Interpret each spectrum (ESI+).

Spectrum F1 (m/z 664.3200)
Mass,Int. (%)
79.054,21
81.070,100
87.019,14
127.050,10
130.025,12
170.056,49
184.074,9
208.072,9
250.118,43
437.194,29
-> No confident match or formula. Retention 328 s.

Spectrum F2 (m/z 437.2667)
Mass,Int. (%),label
83.086,17,C6H11+
89.060,16,C4H9O2+
95.086,19,C7H11+
97.101,15,C7H13+
98.984,26,H4O4P+
135.119,15,C10H15+
155.010,42,C3H8O5P+
265.252,15,C18H33O+
339.289,100,C21H39O3+
340.292,31,
-> Ion C21H42O7P+, likely [M+H]+ of C21H41O7P; structure open. Likely class: Glycerophospholipids. Confidence 0.97. Retention 382 s.

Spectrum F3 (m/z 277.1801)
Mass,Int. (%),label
147.044,70,C9H7O2+
149.023,58,C8H5O3+
165.055,100,C9H9O3+
166.058,12,
203.107,27,C13H15O2+
219.057,23,
221.117,51,C13H17O3+
222.121,11,
235.170,10,C15H23O2+
277.180,15,precursor
-> Ion C17H25O3+, likely [M+H]+ of C17H24O3; structure open. Confidence 0.97. Retention 349 s.
Ranked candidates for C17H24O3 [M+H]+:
  3,5-Di-tert-butyl-4-hydroxycinnamic acid, (E)-, CC(C)(C)c1cc(C=CC(=O)O)cc(C(C)(C)C)c1O: 0.48
  butyl 3-(4-butoxyphenyl)prop-2-enoate, CCCCOC(=O)C=Cc1ccc(OCCCC)cc1: 0.03
  not listed: 0.49

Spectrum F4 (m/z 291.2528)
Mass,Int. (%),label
83.086,4,
85.101,25,C6H13+
89.060,100,
90.064,6,
95.086,3,
107.070,9,C4H11O3+
109.102,3,
123.118,2,
133.086,20,
151.096,34,C6H15O4+
-> Ion C16H35O4+, likely [M+H]+ of C16H34O4; structure open. Likely class: Organooxygen compounds. Confidence 0.98. Retention 365 s.
Ranked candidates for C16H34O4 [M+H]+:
  2-[2-(2-decoxyethoxy)ethoxy]ethanol, CCCCCCCCCCOCCOCCOCCO: 0.30
  2-[2-[2-(8-methylnonoxy)ethoxy]ethoxy]ethanol, CC(C)CCCCCCCOCCOCCOCCO: 0.16
  2-[2-[2-(7-methylnonoxy)ethoxy]ethoxy]ethanol, CCC(C)CCCCCCOCCOCCOCCO: 0.06
  2-[2-[2-(3-methylnonoxy)ethoxy]ethoxy]ethanol, CCCCCCC(C)CCOCCOCCOCCO: 0.06
  not listed: 0.42

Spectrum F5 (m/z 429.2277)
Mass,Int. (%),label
90.977,14,
105.070,7,C8H9+
119.086,100,C9H11+
120.090,9,
133.101,77,C10H13+
134.105,10,
135.080,12,C9H11O+
158.964,10,
226.951,10,
413.276,14,
-> Composition C25H33O6+; not identified further. This ion alone may not settle the call. Confidence 0.91. Retention 347 s.

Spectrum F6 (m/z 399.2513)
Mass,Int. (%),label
83.086,26,C6H11+
98.984,16,H4O4P+
101.096,35,C6H13O+
143.013,17,
199.073,100,C6H16O5P+
271.154,10,
299.161,42,C12H28O6P+
300.165,8,
380.316,33,
381.315,22,
-> Level 3: C18H39O7P | [M+H]+ | Tri(butoxyethyl)phosphate or isomer | CCCCOCCOP(=O)(OCCOCCCC)OCCOCCCC. Class: Organic phosphoric acids and derivatives. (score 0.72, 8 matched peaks). Retention 374 s.

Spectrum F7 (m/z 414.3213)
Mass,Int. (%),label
89.060,13,
119.086,100,C9H11+
120.089,10,
121.065,16,C8H9O+
133.086,8,
135.080,8,C9H11O+
165.091,12,C10H13O2+
271.154,29,C14H23O5+
396.420,23,
397.424,8,
-> Ion C23H44NO5+, likely [M+NH4]+ of C23H40O5; structure open. Confidence 0.95. Retention 396 s.
Ranked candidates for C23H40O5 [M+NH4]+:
  nonoxynol 4, CCCCCCCCCc1ccc(OCCOCCOCCOCCO)cc1: 0.08
  CCCCCCC(C)(C)c1ccc(OCCOCCOCCOCCO)cc1: 0.05
  not listed: 0.87

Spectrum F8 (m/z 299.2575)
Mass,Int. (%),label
81.070,59,C6H9+
83.086,67,C6H11+
89.060,97,
95.086,100,C7H11+
97.101,79,C7H13+
109.101,61,C8H13+
133.086,67,
283.175,64,
283.262,62,
299.258,44,precursor
-> Composition C18H35O3+; not identified further. Confidence 0.99. Retention 404 s.

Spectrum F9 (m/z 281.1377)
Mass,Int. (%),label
83.049,10,C5H7O+
85.029,11,C4H5O2+
91.039,7,C3H7O3+
107.086,47,C8H11+
111.044,10,C6H7O2+
119.086,6,C9H11+
129.055,10,C6H9O3+
135.080,100,C9H11O+
136.084,11,
147.065,9,C6H11O4+
-> Composition C15H21O5+; not identified further. Confidence 0.99. Retention 330 s.
Ranked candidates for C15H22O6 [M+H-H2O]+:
  Cc1ccc(C2OC(CO)C(O)C(C(O)CO)O2)cc1C: 0.09
  Cc1ccc(C2OCC(O)C(C(O)C(O)CO)O2)c(C)c1: 0.05
  not listed: 0.86

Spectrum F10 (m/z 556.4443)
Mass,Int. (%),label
87.045,6,C4H7O2+
89.060,100,C4H9O2+
91.058,7,
133.086,73,C6H13O3+
177.115,26,
200.955,8,
223.064,9,
299.062,10,
371.228,34,C16H35O9+
372.238,8,
-> Composition C28H62NO9+; not identified further. Likely class: Organooxygen compounds. Confidence 1.00. Retention 395 s.

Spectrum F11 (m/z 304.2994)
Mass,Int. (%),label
90.977,6,
91.054,45,C7H7+
92.058,4,
107.967,4,
113.060,11,
199.172,3,
212.237,23,C14H30N+
213.241,5,
265.119,5,
304.299,100,precursor
-> Benzododecinium, CCCCCCCCCCCC[N+](C)(C)Cc1ccccc1 or a close isomer (C21H38N, [M]+). Likely class: Benzene and substituted derivatives. Confidence 0.90. Retention 367 s.
Ranked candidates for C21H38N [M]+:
  Benzododecinium, CCCCCCCCCCCC[N+](C)(C)Cc1ccccc1: 0.90
  not listed: 0.10

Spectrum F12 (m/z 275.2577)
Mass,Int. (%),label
85.101,56,C6H13+
88.076,6,
89.060,100,
90.064,6,
106.087,6,
107.070,82,C4H11O3+
108.075,6,
157.052,6,
171.138,9,
235.169,17,
-> Composition C16H35O3+; not identified further. This ion alone may not settle the call. Confidence 0.96. Retention 411 s.

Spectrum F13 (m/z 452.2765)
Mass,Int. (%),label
81.070,22,C6H9+
83.087,12,C6H11+
95.085,21,C7H11+
98.984,16,H4O4P+
109.102,11,C8H13+
155.011,31,C3H8O5P+
263.237,14,C18H31O+
337.273,100,
338.277,25,
339.289,43,
-> Composition C21H43NO7P+; not identified further. Likely class: Glycerophospholipids. Confidence 0.99. Retention 360 s.

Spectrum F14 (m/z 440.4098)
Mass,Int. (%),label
81.070,5,C6H9+
85.065,7,C5H9O+
90.977,6,
102.091,17,C5H12NO+
283.263,47,C18H35O2+
284.266,12,
300.289,9,C18H38NO2+
340.321,71,C21H42NO2+
341.324,20,
440.410,100,precursor
-> Ion C27H54NO3+, likely [M+H]+ of C27H53NO3; structure open. Confidence 0.94. Retention 416 s.
Ranked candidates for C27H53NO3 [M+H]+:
  CCCCCCCCCCCCCCCC(=O)OCCN1C(C)(C)CC(O)CC1(C)C (in silico): 0.20
  not listed: 0.80

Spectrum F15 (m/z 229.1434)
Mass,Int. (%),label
81.071,2,
95.087,3,
99.008,100,C4H3O3+
100.011,6,
109.102,3,
117.018,31,C4H5O4+
173.082,3,
-> Ion C12H21O4+, likely [M+H]+ of C12H20O4; structure open. Likely class: Fatty Acyls. Confidence 0.97. Retention 353 s.
Ranked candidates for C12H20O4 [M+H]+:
  bis(2-methylpropyl) (E)-but-2-enedioate, CC(C)COC(=O)C=CC(=O)OCC(C)C: 0.30
  Dibutyl maleate, CCCCOC(=O)C=CC(=O)OCCCC: 0.29
  bis(2-methylpropyl) 2-methylidenepropanedioate, C=C(C(=O)OCC(C)C)C(=O)OCC(C)C: 0.05
  not listed: 0.36

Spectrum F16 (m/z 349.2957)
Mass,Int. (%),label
85.101,15,C6H13+
89.060,100,
99.044,23,C5H7O2+
107.070,9,C4H11O3+
133.086,39,
151.098,7,
195.123,28,C8H19O5+
199.172,7,
227.205,9,
235.173,6,
-> Ion C19H41O5+, likely [M+H]+ of C19H40O5; structure open. Likely class: Organooxygen compounds. Confidence 0.96. Retention 386 s.
Ranked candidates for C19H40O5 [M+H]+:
  2-[2-[2-(2-undecoxyethoxy)ethoxy]ethoxy]ethanol, CCCCCCCCCCCOCCOCCOCCOCCO: 0.30
  2-[2-[2-[2-(3-methyldecoxy)ethoxy]ethoxy]ethoxy]ethanol, CCCCCCCC(C)CCOCCOCCOCCOCCO: 0.06
  2-[2-[2-[2-(2-methyldecoxy)ethoxy]ethoxy]ethoxy]ethanol, CCCCCCCCC(C)COCCOCCOCCOCCO: 0.05
  2-[2-[2-[2-(9-methyldecoxy)ethoxy]ethoxy]ethoxy]ethanol, CC(C)CCCCCCCCOCCOCCOCCOCCO: 0.04
  2-[2-[2-[2-(4-methyldecoxy)ethoxy]ethoxy]ethoxy]ethanol, CCCCCCC(C)CCCOCCOCCOCCOCCO: 0.03
  not listed: 0.52

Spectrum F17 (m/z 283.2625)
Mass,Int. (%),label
80.948,35,
81.071,51,C6H9+
83.086,44,C6H11+
89.060,31,
95.086,82,C7H11+
97.101,40,C7H13+
109.101,54,C8H13+
123.117,35,C9H15+
135.117,28,C10H15+
283.263,100,precursor
-> Composition C18H35O2+; not identified further. Confidence 1.00. Retention 423 s.

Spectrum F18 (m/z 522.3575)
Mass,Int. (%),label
86.096,10,C5H12N+
88.039,4,C3H6NO2+
104.107,6,C5H14NO+
106.051,3,
125.000,5,C2H6O4P+
167.980,3,
184.073,100,C5H15NO4P+
185.077,5,
339.289,20,C21H39O3+
463.229,2,
-> Fragments are those of a lysophosphatidylcholine. Mass fits LPC 18:1, C26H52NO7P, as [M+H]+. Retention 352 s.

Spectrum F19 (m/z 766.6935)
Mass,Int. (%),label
81.071,64,C6H9+
83.086,32,C6H11+
95.086,69,C7H11+
109.101,54,C8H13+
121.101,34,C9H13+
495.441,100,C31H59O4+
496.443,36,
521.456,79,C33H61O4+
522.460,29,
523.474,56,C33H63O4+
-> Composition C47H92NO6+; not identified further. Likely class: Glycerolipids. Confidence 1.00. Retention 435 s.

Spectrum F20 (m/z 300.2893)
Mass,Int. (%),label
81.070,17,C6H9+
89.060,21,
95.085,14,C7H11+
113.060,8,C6H9O2+
133.086,14,
282.279,100,C18H36NO+
283.180,11,
283.284,24,
284.293,10,
300.289,18,precursor
-> Ion C18H38NO2+, likely [M+H]+ of C18H37NO2; structure open. Confidence 0.85. Retention 347 s.

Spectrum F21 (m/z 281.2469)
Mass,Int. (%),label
81.070,54,C6H9+
83.086,40,C6H11+
85.101,33,C6H13+
95.086,97,C7H11+
97.065,31,C6H9O+
97.101,33,C7H13+
99.044,100,C5H7O2+
107.086,30,C8H11+
109.101,50,C8H13+
121.101,34,C9H13+
-> Composition C18H33O2+; not identified further. Confidence 1.00. Retention 380 s.

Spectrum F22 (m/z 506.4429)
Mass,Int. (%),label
83.086,16,C6H11+
89.060,100,
97.101,22,C7H13+
133.086,63,
171.014,38,
239.113,20,
239.149,25,C10H23O6+
435.230,21,
489.415,18,C28H57O6+
491.293,21,
-> Ion C28H60NO6+, likely [M+NH4]+ of C28H56O6; structure open. Likely class: Organooxygen compounds. Confidence 0.93. Retention 439 s.
Ranked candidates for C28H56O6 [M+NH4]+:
  CCCCCCCCC=CCCCCCCCCOCCOCCOCCOCCOCCO: 0.49
  not listed: 0.51

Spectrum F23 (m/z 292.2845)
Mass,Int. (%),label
85.101,25,C6H13+
89.060,80,
107.070,100,C4H11O3+
108.075,5,
109.101,5,C8H13+
123.024,7,
171.138,15,
221.117,12,
257.226,11,
275.259,18,C16H35O3+
-> Composition C16H38NO3+; not identified further. Likely class: Organooxygen compounds. Confidence 0.99. Retention 410 s.
Ranked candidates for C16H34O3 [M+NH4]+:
  2-(2-dodecoxyethoxy)ethanol, CCCCCCCCCCCCOCCOCCO: 0.32
  2-[2-(10-methylundecoxy)ethoxy]ethanol, CC(C)CCCCCCCCCOCCOCCO: 0.04
  2-[2-(9-methylundecoxy)ethoxy]ethanol, CCC(C)CCCCCCCCOCCOCCO: 0.03
  not listed: 0.61

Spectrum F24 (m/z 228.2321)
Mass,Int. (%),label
81.070,5,C6H9+
83.086,3,C6H11+
88.076,9,C4H10NO+
90.977,5,
95.086,8,C7H11+
102.091,5,C5H12NO+
109.101,4,C8H13+
148.089,3,
175.150,4,
228.232,100,precursor
-> Ion C14H30NO+, likely [M+H]+ of C14H29NO; structure open. Confidence 0.92. Retention 393 s.
Ranked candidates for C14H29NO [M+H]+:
  Tetradecanamide, CCCCCCCCCCCCCC(N)=O: 0.20
  not listed: 0.80

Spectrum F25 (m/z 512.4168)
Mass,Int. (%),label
89.060,100,C4H9O2+
90.064,7,
133.086,78,C6H13O3+
177.112,21,C8H17O4+
194.943,7,
212.955,9,
217.958,3,
327.201,47,C14H31O8+
328.210,9,
447.354,3,
-> Ion C26H58NO8+, likely [M+NH4]+ of C26H54O8; structure open. Likely class: Organooxygen compounds. Confidence 0.94. Retention 398 s.
Ranked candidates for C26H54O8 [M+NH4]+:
  Dodecylheptaglycol, CCCCCCCCCCCCOCCOCCOCCOCCOCCOCCOCCO: 0.30
  CCCCCCCCCCC(C)OCCOCCOCCOCCOCCOCCOCCO (in silico): 0.05
  not listed: 0.65

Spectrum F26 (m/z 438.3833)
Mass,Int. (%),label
89.060,100,
133.086,73,
134.089,6,
151.097,7,C6H15O4+
177.112,11,
227.201,32,C14H27O2+
239.149,74,C10H23O6+
240.152,10,
283.263,6,
340.322,9,C21H42NO2+
-> Ion C23H52NO6+, likely [M+NH4]+ of C23H48O6; structure open. Confidence 0.93. Retention 421 s.
Ranked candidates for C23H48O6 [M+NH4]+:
  2-[2-[2-[2-(2-tridecoxyethoxy)ethoxy]ethoxy]ethoxy]ethanol, CCCCCCCCCCCCCOCCOCCOCCOCCOCCO: 0.45
  not listed: 0.55

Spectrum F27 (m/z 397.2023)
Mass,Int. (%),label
119.086,100,C9H11+
120.089,12,
133.065,3,
135.081,2,
185.154,5,C11H21O2+
379.314,53,
380.316,18,
381.315,3,
397.201,2,precursor
-> Composition C24H29O5+; not identified further. Confidence 0.96. Retention 327 s.
Ranked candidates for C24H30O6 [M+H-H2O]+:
  Dimethyldibenzylidene sorbitol, Cc1ccc(C2OC3COC(c4ccc(C)c(C)c4)OC3C(C(O)CO)O2)cc1C: 0.21
  Cc1ccc(C)c(C2OC3COC(c4cc(C)ccc4C)OC3C(C(O)CO)O2)c1: 0.07
  not listed: 0.72

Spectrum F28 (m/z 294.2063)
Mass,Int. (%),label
90.977,15,
158.964,8,
161.096,30,C11H13O+
165.055,14,C9H9O3+
171.138,5,C10H19O2+
175.112,8,C12H15O+
179.107,8,C11H15O2+
203.107,38,
221.117,100,C13H17O3+
222.121,18,
-> Composition C17H28NO3+; not identified further. Confidence 1.00. Retention 370 s.

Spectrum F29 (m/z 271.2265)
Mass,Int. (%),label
81.070,80,C6H9+
83.086,45,C6H11+
95.086,100,C7H11+
97.101,67,C7H13+
109.101,93,C8H13+
118.972,43,
121.101,38,C9H13+
123.117,58,C9H15+
135.117,37,C10H15+
271.227,92,precursor
-> Ion C16H31O3+, likely [M+H]+ of C16H30O3; structure open. Confidence 0.90. Retention 368 s.

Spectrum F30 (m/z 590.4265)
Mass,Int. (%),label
85.101,22,C6H13+
89.060,100,
104.107,39,
121.066,24,C8H9O+
133.086,75,
165.091,16,C10H13O2+
177.115,24,
247.205,26,C17H27O+
291.231,34,C19H31O2+
573.402,21,C31H57O9+
-> Composition C31H60NO9+; not identified further. Confidence 1.00. Retention 391 s.

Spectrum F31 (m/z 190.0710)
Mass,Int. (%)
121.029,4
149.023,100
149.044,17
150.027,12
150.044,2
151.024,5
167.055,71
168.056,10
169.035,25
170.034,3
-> No annotation. Retention 387 s.

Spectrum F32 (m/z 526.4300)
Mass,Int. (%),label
85.102,4,
89.060,100,
90.064,6,
133.086,77,
134.091,6,
177.112,21,
239.153,4,
283.176,4,C12H27O7+
327.201,44,C14H31O8+
328.205,9,
-> Ion C27H60NO8+, likely [M+NH4]+ of C27H56O8; structure open. Likely class: Organooxygen compounds. Confidence 0.98. Retention 418 s.
Ranked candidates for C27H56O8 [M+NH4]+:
  CCCCCCCCCCCCCOCCOCCOCCOCCOCCOCCOCCO: 0.19
  CCCCCCCCCCCC(C)OCCOCCOCCOCCOCCOCCOCCO (in silico): 0.10
  not listed: 0.71

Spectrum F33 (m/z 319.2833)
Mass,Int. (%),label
85.101,21,C6H13+
89.060,100,
90.064,6,
97.006,6,
107.071,7,C4H11O3+
119.087,3,
133.086,16,
151.097,37,C6H15O4+
171.140,6,
187.029,3,
-> C18H38O4, [M+H]+: Triethylene Glycol Monododecyl Ether or an isomer (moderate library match). CCCCCCCCCCCCOCCOCCOCCO Branching and double-bond position are not determined by this spectrum. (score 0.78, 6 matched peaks). Retention 407 s.

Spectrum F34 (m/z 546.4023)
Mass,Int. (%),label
85.101,19,C6H13+
89.060,100,
121.065,31,C8H9O+
133.086,73,
165.092,19,C10H13O2+
177.112,22,
247.206,24,C17H27O+
291.237,30,
403.233,17,C20H35O8+
529.374,26,C29H53O8+
-> Composition C29H56NO8+; not identified further. Likely class: Benzene and substituted derivatives. Confidence 1.00. Retention 392 s.

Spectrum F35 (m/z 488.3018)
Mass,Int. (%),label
75.056,10,
75.101,20,
76.077,9,C3H10NO+
89.060,17,
107.087,4,
119.086,100,C9H11+
120.090,11,
133.087,12,
135.082,19,C9H11O+
415.214,4,
-> Composition C28H42NO6+; not identified further. Confidence 0.96. Retention 332 s.

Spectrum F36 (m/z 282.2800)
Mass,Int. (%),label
81.070,85,C6H9+
83.086,86,C6H11+
89.060,50,
95.086,96,C7H11+
97.101,66,C7H13+
109.101,71,C8H13+
121.101,59,C9H13+
135.119,51,C10H15+
243.135,74,
282.278,100,precursor
-> Composition C18H36NO+; not identified further. Confidence 1.00. Retention 367 s.

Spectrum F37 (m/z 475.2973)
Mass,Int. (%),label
171.014,2,
251.047,78,
252.050,13,
307.109,72,C16H20O4P+
308.112,14,
363.172,100,C20H28O4P+
364.176,27,
365.179,3,
419.234,19,C24H36O4P+
420.239,5,
-> Ion C28H44O4P+, likely [M+H]+ of C28H43O4P; structure open. Likely class: Organic phosphoric acids and derivatives. Confidence 0.90. Retention 430 s.
Ranked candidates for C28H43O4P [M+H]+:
  bis(2,4-ditert-butylphenyl) hydrogen phosphate, CC(C)(C)c1ccc(OP(=O)(O)Oc2ccc(C(C)(C)C)cc2C(C)(C)C)c(C(C)(C)C)c1: 0.30
  bis(2,6-ditert-butylphenyl) hydrogen phosphate, CC(C)(C)c1cccc(C(C)(C)C)c1OP(=O)(O)Oc1c(C(C)(C)C)cccc1C(C)(C)C: 0.07
  CC(C)(C)CC(C)(C)c1ccc(OP(=O)(O)Oc2ccc(C(C)(C)CC(C)(C)C)cc2)cc1: 0.04
  bis(3,5-ditert-butylphenyl) hydrogen phosphate, CC(C)(C)c1cc(OP(=O)(O)Oc2cc(C(C)(C)C)cc(C(C)(C)C)c2)cc(C(C)(C)C)c1: 0.03
  not listed: 0.56

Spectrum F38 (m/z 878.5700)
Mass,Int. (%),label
86.097,11,C5H12N+
119.086,3,
125.001,4,
140.995,2,
184.073,100,C5H15NO4P+
185.078,2,
437.193,25,
438.203,8,
447.359,2,
-> Fragments are those of a phosphatidylcholine. Mass fits PC 44:12, C52H80NO8P, as [M+H]+. Retention 328 s.

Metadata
Mass spectrometer: Q Exactive
Run type: blank
Project: hair follicles propimycin detection
Keywords: skin, hair follicles, antibiotics, propimycin, cyclic peptide
